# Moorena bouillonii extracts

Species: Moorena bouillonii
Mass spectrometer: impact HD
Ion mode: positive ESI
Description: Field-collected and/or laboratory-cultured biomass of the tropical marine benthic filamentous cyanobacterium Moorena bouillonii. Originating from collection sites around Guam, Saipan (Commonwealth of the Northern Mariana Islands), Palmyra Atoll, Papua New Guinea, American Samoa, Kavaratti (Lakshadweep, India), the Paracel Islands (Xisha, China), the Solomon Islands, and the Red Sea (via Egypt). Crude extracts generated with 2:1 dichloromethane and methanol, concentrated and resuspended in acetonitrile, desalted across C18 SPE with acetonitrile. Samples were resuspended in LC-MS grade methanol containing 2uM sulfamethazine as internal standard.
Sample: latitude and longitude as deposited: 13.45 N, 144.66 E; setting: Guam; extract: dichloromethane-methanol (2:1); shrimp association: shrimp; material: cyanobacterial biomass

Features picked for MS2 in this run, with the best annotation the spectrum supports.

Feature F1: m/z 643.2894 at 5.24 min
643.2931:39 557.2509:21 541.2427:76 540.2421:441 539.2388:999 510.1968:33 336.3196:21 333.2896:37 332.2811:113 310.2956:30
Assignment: Level 4: C32H40F2N6O4S | [M+H]+.

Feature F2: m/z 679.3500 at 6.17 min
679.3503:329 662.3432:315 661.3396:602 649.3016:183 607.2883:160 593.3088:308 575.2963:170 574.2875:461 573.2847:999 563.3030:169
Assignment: Formula C41H47FN4O2S ([M+H]+), rings plus double bonds: 20. No structure assigned.
Fragment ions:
  563.3030 = C38H42FNS+•
  573.2847 = C39H40FNS+•
  607.2883 = C37H40FN4OS+ (loss of C4H8O)
  649.3016 = C39H42FN4O2S+ (loss of C2H6)
  661.3396 = C41H46FN4OS+ (loss of H2O)
  662.3432 = C41H47FN4OS+•
  679.3503 = precursor

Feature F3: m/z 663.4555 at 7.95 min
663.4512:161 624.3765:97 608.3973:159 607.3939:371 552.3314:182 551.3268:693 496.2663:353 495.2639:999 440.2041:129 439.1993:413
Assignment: Tris(2,4-di-tert-butylphenyl)phosphate, C42H63O4P, [M+H]+, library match (level 2). SMILES CC(C)(C)c1ccc(OP(=O)(Oc2ccc(C(C)(C)C)cc2C(C)(C)C)Oc2ccc(C(C)(C)C)cc2C(C)(C)C)c(C(C)(C)C)c1 Stereochemistry is not determined.
Fragment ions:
  551.3268 = C34H48O4P+ (loss of C8H16)
  663.4512 = precursor

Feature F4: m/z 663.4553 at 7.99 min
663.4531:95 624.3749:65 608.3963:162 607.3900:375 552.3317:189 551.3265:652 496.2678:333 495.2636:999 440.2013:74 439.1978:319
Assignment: Neutral formula C42H63O4P ([M+H]+); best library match Tris(2,4-di-tert-butylphenyl)phosphate, SMILES CC(C)(C)c1ccc(OP(=O)(Oc2ccc(C(C)(C)C)cc2C(C)(C)C)Oc2ccc(C(C)(C)C)cc2C(C)(C)C)c(C(C)(C)C)c1.
Fragment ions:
  551.3265 = C34H48O4P+ (loss of C8H16)
  607.3900 = C38H56O4P+ (loss of C4H8)
  663.4531 = precursor

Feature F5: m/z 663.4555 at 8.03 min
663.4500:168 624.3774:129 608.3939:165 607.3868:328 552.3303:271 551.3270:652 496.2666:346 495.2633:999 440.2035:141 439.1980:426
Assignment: Tris(2,4-di-tert-butylphenyl)phosphate, C42H63O4P, [M+H]+, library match (level 2). SMILES C(C)(C)(C)c1cc(C(C)(C)C)ccc1OP(=O)(Oc1ccc(C(C)(C)C)cc1C(C)(C)C)Oc1ccc(C(C)(C)C)cc1C(C)(C)C.
Fragment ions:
  551.3270 = C34H48O4P+ (loss of C8H16)
  663.4500 = precursor
